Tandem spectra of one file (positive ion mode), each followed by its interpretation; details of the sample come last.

{"id": 1, "precursor": 366.2645, "z": "1+", "productMz": [60.0808, 85.0285, 145.1012, 161.1328, 162.1361, 187.1482, 220.9343, 307.1909, 321.1225, 343.1423, 366.2642], "I": [0.006, 0.011, 0.007, 0.014, 0.023, 0.018, 0.010, 0.007, 0.006, 0.011, 1.000], "label": ["C3H10N+", "C4H5O2+", "C11H13+", "C12H17+", "", "C14H19+", "", "C18H27O4+ loss of C3H9N", "", "", "precursor"]}
ID: Lipid: CAR 14:3 (C21H35NO4, [M+H]+). Collision energy 15.

{"id": 2, "precursor": 368.2794, "z": "1+", "productMz": [60.0808, 69.0700, 80.9479, 85.0287, 90.9767, 107.9669, 111.0401, 151.1116, 171.0654, 189.1640, 205.0278, 218.1443, 220.9350, 227.1281, 227.8553, 228.9979, 232.9284, 241.1439, 253.1438, 297.7128, 309.2057, 309.9787, 322.1261, 330.7479, 344.9769, 345.0619, 345.1001, 368.2799], "I": [0.032, 0.021, 0.020, 0.096, 0.070, 0.027, 0.019, 0.027, 0.041, 0.019, 0.021, 0.019, 0.098, 0.037, 0.018, 0.025, 0.027, 0.038, 0.038, 0.020, 0.025, 0.029, 0.064, 0.020, 0.038, 0.032, 0.022, 1.000], "label": ["C3H10N+", "C5H9+", "", "C4H5O2+", "", "", "", "C10H15O+", "C8H11O4+", "C14H21+", "", "", "", "C12H19O4+", "", "", "", "C13H21O4+", "C14H21O4+", "", "C18H29O4+ loss of C3H9N", "", "", "", "", "", "", "precursor"]}
ID: Lipid: CAR 14:2 (C21H37NO4, [M+H]+). Collision energy 20.

{"id": 3, "precursor": 368.2801, "z": "1+", "productMz": [60.0808, 69.0700, 72.0313, 85.0287, 90.9766, 97.1013, 109.1013, 171.0655, 178.2265, 189.1638, 199.9657, 220.9349, 227.1286, 241.1435, 248.8431, 253.1436, 261.0430, 284.0581, 284.3226, 291.9684, 309.2056, 322.1259, 327.1528, 344.9775, 345.0164, 345.0995, 354.2405, 368.2802], "I": [0.021, 0.035, 0.015, 0.075, 0.024, 0.018, 0.036, 0.038, 0.029, 0.026, 0.016, 0.048, 0.038, 0.026, 0.016, 0.033, 0.016, 0.046, 0.015, 0.020, 0.043, 0.092, 0.014, 0.017, 0.016, 0.015, 0.014, 1.000], "label": ["C3H10N+", "C5H9+", "", "C4H5O2+", "", "C7H13+", "C8H13+", "C8H11O4+", "", "C14H21+", "", "", "C12H19O4+", "C13H21O4+", "", "C14H21O4+", "", "", "", "", "C18H29O4+ loss of C3H9N", "", "", "", "", "", "", "precursor"]}
ID: Lipid: CAR 14:2 (C21H37NO4, [M+H]+). Collision energy 20.

{"id": 4, "precursor": 368.2805, "z": "1+", "productMz": [60.0808, 69.0700, 76.9249, 85.0285, 90.9768, 97.1012, 165.9412, 171.0659, 178.2297, 220.9349, 227.1279, 241.1441, 253.1439, 261.0425, 284.0593, 309.2069, 322.1267, 368.2805], "I": [0.025, 0.047, 0.013, 0.087, 0.052, 0.026, 0.022, 0.041, 0.031, 0.067, 0.050, 0.037, 0.041, 0.032, 0.063, 0.031, 0.047, 1.000], "label": ["C3H10N+", "C5H9+", "", "C4H5O2+", "", "C7H13+", "", "C8H11O4+", "", "", "C12H19O4+", "C13H21O4+", "C14H21O4+", "", "", "C18H29O4+ loss of C3H9N", "", "precursor"]}
ID: acylcarnitine; CAR 14:2; C21H37NO4; [M+H]+. Collision energy 20.

{"id": 5, "precursor": 382.2594, "z": "1+", "productMz": [60.0808, 70.8928, 82.0309, 85.0284, 95.0857, 119.0855, 136.0482, 137.1325, 144.1019, 161.1323, 179.1429, 189.0150, 206.8461, 221.1536, 252.9450, 272.8904, 299.1206, 308.1574, 322.1837, 323.1861, 336.8966, 338.2152, 341.1066, 341.1626, 359.0284, 359.1168, 364.1953, 382.2593], "I": [0.015, 0.008, 0.008, 0.014, 0.015, 0.010, 0.012, 0.009, 0.010, 0.016, 0.027, 0.009, 0.009, 0.012, 0.009, 0.008, 0.008, 0.010, 0.021, 0.010, 0.014, 0.026, 0.009, 0.009, 0.017, 0.010, 0.012, 1.000], "label": ["C3H10N+", "", "", "C4H5O2+", "C7H11+", "C9H11+", "", "C10H17+", "C7H14NO2+", "C12H17+", "C12H19O+", "", "", "C14H21O2+", "", "", "", "", "", "", "", "", "", "", "", "", "", "precursor"]}
ID: Fragments are those of a acylcarnitine. Mass fits CAR 14:3;O, C21H35NO5, as [M+H]+. Collision energy 20.

{"id": 6, "precursor": 382.2596, "z": "1+", "productMz": [59.8988, 60.0810, 67.0543, 80.9479, 81.0702, 83.0858, 85.0288, 93.0702, 95.0859, 105.0698, 109.1014, 119.0855, 127.1347, 144.1024, 151.1481, 161.1325, 178.2288, 179.1434, 221.1539, 232.9284, 234.8701, 292.0045, 308.9001, 359.0268, 382.2595], "I": [0.032, 0.211, 0.071, 0.031, 0.177, 0.029, 0.195, 0.038, 0.353, 0.034, 0.066, 0.039, 0.034, 0.141, 0.044, 0.102, 0.033, 0.270, 0.060, 0.037, 0.033, 0.031, 0.062, 0.036, 1.000], "label": ["", "C3H10N+", "C5H7+", "", "C6H9+", "C6H11+", "C4H5O2+", "C7H9+", "C7H11+", "C8H9+", "C8H13+", "C9H11+", "", "C7H14NO2+", "C11H19+", "C12H17+", "", "C12H19O+", "C14H21O2+", "", "", "", "", "", "precursor"]}
ID: Lipid: CAR 14:3;O (C21H35NO5, [M+H]+). The places of the oxygens and of any double bond are not determined. Collision energy 30.

{"id": 7, "precursor": 382.2597, "z": "1+", "productMz": [60.0810, 81.0700, 85.0284, 95.0856, 98.8733, 136.0487, 139.0667, 162.1130, 163.1368, 174.8413, 179.1434, 196.8540, 307.9335, 308.9011, 336.8951, 341.1065, 359.1156, 382.2597], "I": [0.037, 0.061, 0.105, 0.108, 0.024, 0.037, 0.038, 0.042, 0.032, 0.033, 0.089, 0.030, 0.036, 0.043, 0.059, 0.046, 0.036, 1.000], "label": ["C3H10N+", "C6H9+", "C4H5O2+", "C7H11+", "", "", "", "C7H16NO3+", "C11H17N+•", "", "C12H19O+", "", "", "", "", "", "", "precursor"]}
ID: Fragments are those of a acylcarnitine. Mass fits CAR 14:3;O, C21H35NO5, as [M+H]+. Collision energy 25.

{"id": 8, "precursor": 382.2598, "z": "1+", "productMz": [60.0808, 66.9068, 67.0543, 78.8946, 81.0699, 84.8897, 85.0284, 95.0859, 109.1011, 119.0852, 125.1403, 136.9309, 137.1326, 144.1018, 154.9113, 161.1328, 171.0410, 179.1433, 179.9150, 234.8858, 308.9008, 336.8951, 341.1242, 382.2594], "I": [0.059, 0.013, 0.021, 0.016, 0.066, 0.013, 0.058, 0.118, 0.031, 0.025, 0.021, 0.011, 0.023, 0.031, 0.012, 0.037, 0.021, 0.070, 0.020, 0.017, 0.031, 0.037, 0.022, 1.000], "label": ["C3H10N+", "", "C5H7+", "", "C6H9+", "", "C4H5O2+", "C7H11+", "C8H13+", "C9H11+", "", "", "C10H17+", "C7H14NO2+", "", "C12H17+", "", "C12H19O+", "", "", "", "", "", "precursor"]}
ID: CAR 14:3;O, C21H35NO5, [M+H]+; acylcarnitine by its class-specific fragments. Collision energy 25.

{"id": 9, "precursor": 382.2598, "z": "1+", "productMz": [60.0809, 81.0701, 85.0286, 95.0858, 109.1013, 137.1326, 144.1022, 161.1325, 162.1125, 178.2287, 179.1436, 221.1539, 269.9092, 336.8953, 359.0294, 359.1182, 382.2597], "I": [0.052, 0.046, 0.054, 0.070, 0.026, 0.020, 0.028, 0.032, 0.006, 0.008, 0.087, 0.007, 0.009, 0.029, 0.008, 0.006, 1.000], "label": ["C3H10N+", "C6H9+", "C4H5O2+", "C7H11+", "C8H13+", "C10H17+", "C7H14NO2+", "C12H17+", "C7H16NO3+", "", "C12H19O+", "C14H21O2+", "", "", "", "", "precursor"]}
ID: [M+H]+ of CAR 14:3;O, C21H35NO5 (rule-based lipid annotation). Collision energy 25.

{"id": 10, "precursor": 446.2908, "z": "1+", "productMz": [85.9154, 123.9220, 140.8229, 142.8308, 161.1329, 204.0600, 313.1808, 325.2529, 335.2366, 352.9593, 353.2478, 371.2581, 387.8239, 422.9590, 428.2800, 446.2908], "I": [0.038, 0.044, 0.050, 0.045, 0.047, 0.045, 0.042, 0.517, 0.081, 0.042, 0.214, 0.744, 0.040, 0.045, 0.124, 1.000], "label": ["", "", "", "", "C12H17+", "", "C20H25O3+", "C23H33O+", "C24H31O+", "", "C24H33O2+ loss of C2H7NO3", "C24H35O3+ loss of C2H5NO2", "", "", "C26H38NO4+ loss of H2O", "precursor"]}
ID: Composition C26H40NO5+; not identified further. Likely class: Steroids and steroid derivatives. Collision energy 20.

{"id": 11, "precursor": 461.2170, "z": "1+", "productMz": [55.0543, 85.0284, 169.1012, 173.0598, 183.0799, 197.0962, 197.1326, 211.1118, 215.1068, 225.1275, 239.1439, 239.1796, 243.1383, 265.1475, 267.1743, 283.1586, 284.1620, 285.1639], "I": [0.040, 0.055, 0.151, 0.304, 0.045, 0.592, 0.070, 0.062, 1.000, 0.405, 0.057, 0.060, 0.050, 0.057, 0.660, 0.153, 0.077, 0.058], "label": ["C4H7+", "C4H5O2+", "C13H13+", "C11H9O2+", "C13H11O+", "C14H13O+", "C15H17+", "C15H15O+", "C14H15O2+", "C16H17O+", "C17H19O+", "C18H23+", "C16H19O2+", "", "C19H23O+", "", "", "C22H21+"]}
ID: Composition C25H33O8+; not identified further. Collision energy 50.

{"id": 12, "precursor": 461.2176, "z": "1+", "productMz": [56.9650, 85.0285, 169.1014, 173.0597, 178.2245, 183.0805, 187.1118, 197.0962, 197.1324, 200.0834, 211.1120, 215.1068, 225.1276, 229.1225, 239.1430, 239.1795, 265.1479, 267.1553, 267.1748, 283.1584, 284.1613, 285.1655], "I": [0.142, 0.071, 0.201, 0.356, 0.049, 0.077, 0.049, 0.587, 0.070, 0.072, 0.058, 1.000, 0.265, 0.061, 0.049, 0.067, 0.058, 0.041, 0.224, 0.053, 0.048, 0.054], "label": ["", "C4H5O2+", "C13H13+", "C11H9O2+", "", "C13H11O+", "C13H15O+", "C14H13O+", "C15H17+", "", "C15H15O+", "C14H15O2+", "C16H17O+", "C15H17O2+", "C17H19O+", "C18H23+", "", "", "C19H23O+", "", "", ""]}
ID: Composition C25H33O8+; not identified further. Collision energy 60.

{"id": 13, "precursor": 473.2753, "z": "1+", "productMz": [50.0667, 59.9487, 100.8607, 109.1011, 121.0090, 144.1009, 161.1325, 187.9062, 214.2697, 261.2217, 279.2324, 297.1830, 297.2432, 315.1834, 365.4432, 409.2145, 419.2438, 432.0998, 432.1443, 432.2030, 437.2562, 450.2609], "I": [0.054, 0.110, 0.113, 0.136, 0.060, 0.075, 0.167, 0.063, 0.116, 0.217, 1.000, 0.137, 0.131, 0.105, 0.106, 0.275, 0.214, 0.129, 0.111, 0.092, 0.265, 0.119], "label": ["", "", "", "C8H13+", "", "", "C12H17+", "", "", "C18H29O+", "C18H31O2+", "", "C18H33O3+", "", "", "", "C24H35O6+ loss of 3 H2O", "", "", "", "", ""]}
ID: Composition C24H41O9+; not identified further. Another ion of the same compound would help confirm this. Collision energy 20.

{"id": 14, "precursor": 491.2854, "z": "1+", "productMz": [135.9976, 145.1444, 164.1592, 243.2108, 255.7594, 261.2218, 279.2326, 280.2361, 297.2431, 306.0893, 315.1926, 419.2432, 431.0884, 437.2547, 442.1045], "I": [0.053, 0.056, 0.056, 0.053, 0.061, 0.057, 1.000, 0.097, 0.360, 0.059, 0.097, 0.108, 0.063, 0.115, 0.057], "label": ["", "", "", "C18H27+", "", "C18H29O+", "C18H31O2+", "", "C18H33O3+", "", "", "C24H35O6+ loss of H8O4", "", "C24H37O7+ loss of 3 H2O", ""]}
ID: Composition C24H43O10+; not identified further. Collision energy 20.
Possible structures for C24H42O10 [M+H]+ (probability): 17% 12-O-Glucuronoside-13-hydroxyoctadec-9Z-enoate, CCCCCC(OC1OC(C(=O)O)C(O)C(O)C1O)C(O)CC=CCCCCCCCC(=O)O; 17% 9-Hydroxy-10-O-glucuronoside-12Z-octadecenoate, CCCCCC=CCC(OC1OC(C(=O)O)C(O)C(O)C1O)C(O)CCCCCCCC(=O)O; 8% 12-Hydroxy-13-O-glucuronoside-octadec-9Z-enoate, CCCCCC(O)C(CC=CCCCCCCCC(=O)O)OC1OC(C(=O)O)C(O)C(O)C1O; 6% 10-Hydroxy-octadec-12Z-enoate-9-glucuronide, CCCCCC=CCC(O)C(CCCCCCCC(=O)O)OC1OC(C(=O)O)C(O)C(O)C1O; 52% none of these

{"id": 15, "precursor": 513.2681, "z": "1+", "productMz": [243.1083, 337.2363], "I": [0.062, 1.000], "label": ["C8H19O8+", "C18H34NaO4+"]}
ID: C24H42NaO10+; most likely C24H42O10 as [M+Na]+. No structure assigned. Likely class: Fatty Acyls. Another ion of the same compound would help confirm this. Collision energy 40.

{"id": 16, "precursor": 591.3137, "z": "1+", "productMz": [89.0600, 133.0860, 177.1121, 178.2268, 415.2821, 591.3143], "I": [0.117, 0.114, 0.069, 0.043, 1.000, 0.201], "label": ["C4H9O2+", "C6H13O3+", "C8H17O4+", "", "C24H40NaO4+", "precursor"]}
ID: C30H48NaO10+; most likely C30H48O10 as [M+Na]+. No structure assigned. Collision energy 20.
Possible structures for C30H48O10 [M+Na]+ (probability): 16% chenodeoxycholoyl-24-O-(beta-glucuronate), CC(CCC(=O)OC1OC(C(=O)O)C(O)C(O)C1O)C1CCC2C3C(O)CC4CC(O)CCC4(C)C3CCC12C; 15% hyodeoxycholate 6-O-(beta-glucuronate), CC(CCC(=O)O)C1CCC2C3CC(OC4OC(C(=O)O)C(O)C(O)C4O)C4CC(O)CCC4(C)C3CCC12C; 6% deoxycholoyl-24-O-(beta-glucuronate), CC(CCC(=O)OC1OC(C(=O)O)C(O)C(O)C1O)C1CCC2C3CCC4CC(O)CCC4(C)C3CC(O)C12C; 5% deoxycholic acid 3-glucuronide, CC(CCC(=O)O)C1CCC2C3CCC4CC(OC5OC(C(=O)O)C(O)C(O)C5O)CCC4(C)C3CC(O)C12C; 58% none of these

{"id": 17, "precursor": 591.3142, "z": "1+", "productMz": [89.0597, 133.0860, 177.1118, 415.2820, 591.3138], "I": [0.068, 0.096, 0.042, 1.000, 0.224], "label": ["C4H9O2+", "C6H13O3+", "C8H17O4+", "C24H40NaO4+", "precursor"]}
ID: C30H48NaO10+; most likely C30H48O10 as [M+Na]+. No structure assigned. Collision energy 20.
Possible structures for C30H48O10 [M+Na]+ (probability): 16% chenodeoxycholoyl-24-O-(beta-glucuronate), CC(CCC(=O)OC1OC(C(=O)O)C(O)C(O)C1O)C1CCC2C3C(O)CC4CC(O)CCC4(C)C3CCC12C; 15% hyodeoxycholate 6-O-(beta-glucuronate), CC(CCC(=O)O)C1CCC2C3CC(OC4OC(C(=O)O)C(O)C(O)C4O)C4CC(O)CCC4(C)C3CCC12C; 6% deoxycholoyl-24-O-(beta-glucuronate), CC(CCC(=O)OC1OC(C(=O)O)C(O)C(O)C1O)C1CCC2C3CCC4CC(O)CCC4(C)C3CC(O)C12C; 5% deoxycholic acid 3-glucuronide, CC(CCC(=O)O)C1CCC2C3CCC4CC(OC5OC(C(=O)O)C(O)C(O)C5O)CCC4(C)C3CC(O)C12C; 58% none of these

{"id": 18, "precursor": 591.3147, "z": "1+", "productMz": [89.0601, 133.0861, 415.2823, 591.3150], "I": [0.072, 0.074, 1.000, 0.189], "label": ["C4H9O2+", "C6H13O3+", "C24H40NaO4+", "precursor"]}
ID: C30H48NaO10+; most likely C30H48O10 as [M+Na]+. No structure assigned. Collision energy 20.
Possible structures for C30H48O10 [M+Na]+ (probability): 16% chenodeoxycholoyl-24-O-(beta-glucuronate), CC(CCC(=O)OC1OC(C(=O)O)C(O)C(O)C1O)C1CCC2C3C(O)CC4CC(O)CCC4(C)C3CCC12C; 15% hyodeoxycholate 6-O-(beta-glucuronate), CC(CCC(=O)O)C1CCC2C3CC(OC4OC(C(=O)O)C(O)C(O)C4O)C4CC(O)CCC4(C)C3CCC12C; 6% deoxycholoyl-24-O-(beta-glucuronate), CC(CCC(=O)OC1OC(C(=O)O)C(O)C(O)C1O)C1CCC2C3CCC4CC(O)CCC4(C)C3CC(O)C12C; 5% deoxycholic acid 3-glucuronide, CC(CCC(=O)O)C1CCC2C3CCC4CC(OC5OC(C(=O)O)C(O)C(O)C5O)CCC4(C)C3CC(O)C12C; 58% none of these

{"id": 19, "precursor": 591.3148, "z": "1+", "productMz": [415.2820, 591.3140], "I": [1.000, 0.664], "label": ["C24H40NaO4+", "precursor"]}
ID: Composition C30H48NaO10+; not identified further. Collision energy 15.
Possible structures for C30H48O10 [M+Na]+ (probability): 14% chenodeoxycholoyl-24-O-(beta-glucuronate), CC(CCC(=O)OC1OC(C(=O)O)C(O)C(O)C1O)C1CCC2C3C(O)CC4CC(O)CCC4(C)C3CCC12C; 11% deoxycholoyl-24-O-(beta-glucuronate), CC(CCC(=O)OC1OC(C(=O)O)C(O)C(O)C1O)C1CCC2C3CCC4CC(O)CCC4(C)C3CC(O)C12C; 6% deoxycholic acid 3-glucuronide, CC(CCC(=O)O)C1CCC2C3CCC4CC(OC5OC(C(=O)O)C(O)C(O)C5O)CCC4(C)C3CC(O)C12C; 6% CC(CCC(=O)O)C1CCC2C3C(O)CC4CC(OC5OC(C(=O)O)C(O)C(O)C5O)CCC4(C)C3CCC12C; 63% none of these

{"id": 20, "precursor": 591.3149, "z": "1+", "productMz": [89.0599, 133.0861, 170.1715, 177.1122, 402.9957, 415.2526, 415.2823, 462.1617, 512.9200, 541.8675, 591.3140], "I": [0.139, 0.224, 0.045, 0.089, 0.042, 0.043, 1.000, 0.043, 0.042, 0.045, 0.173], "label": ["C4H9O2+", "C6H13O3+", "", "C8H17O4+", "", "", "C24H40NaO4+", "", "", "", "precursor"]}
ID: C30H48NaO10+; most likely C30H48O10 as [M+Na]+. No structure assigned. Collision energy 20.
Possible structures for C30H48O10 [M+Na]+ (probability): 16% chenodeoxycholoyl-24-O-(beta-glucuronate), CC(CCC(=O)OC1OC(C(=O)O)C(O)C(O)C1O)C1CCC2C3C(O)CC4CC(O)CCC4(C)C3CCC12C; 15% hyodeoxycholate 6-O-(beta-glucuronate), CC(CCC(=O)O)C1CCC2C3CC(OC4OC(C(=O)O)C(O)C(O)C4O)C4CC(O)CCC4(C)C3CCC12C; 6% deoxycholoyl-24-O-(beta-glucuronate), CC(CCC(=O)OC1OC(C(=O)O)C(O)C(O)C1O)C1CCC2C3CCC4CC(O)CCC4(C)C3CC(O)C12C; 5% deoxycholic acid 3-glucuronide, CC(CCC(=O)O)C1CCC2C3CCC4CC(OC5OC(C(=O)O)C(O)C(O)C5O)CCC4(C)C3CC(O)C12C; 58% none of these

{"id": 21, "precursor": 180.0655, "z": "1+", "productMz": [56.9648, 105.0335, 106.0368, 114.9715, 116.9719, 124.0506, 135.0553, 139.9879, 142.0611], "I": [0.129, 1.000, 0.051, 0.046, 0.160, 0.084, 0.040, 0.074, 0.048], "label": ["", "C7H5O+ loss of C2H5NO2", "", "", "", "", "", "", ""]}
ID: Composition C9H10NO3+; not identified further. Likely class: Benzene and substituted derivatives. Collision energy 25.

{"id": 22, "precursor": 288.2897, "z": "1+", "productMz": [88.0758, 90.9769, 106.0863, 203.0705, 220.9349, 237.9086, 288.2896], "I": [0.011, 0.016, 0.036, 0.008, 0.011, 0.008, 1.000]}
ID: Composition C17H38NO2+; not identified further. Collision energy 20.

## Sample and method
Study organism: Homo sapiens
Dataset: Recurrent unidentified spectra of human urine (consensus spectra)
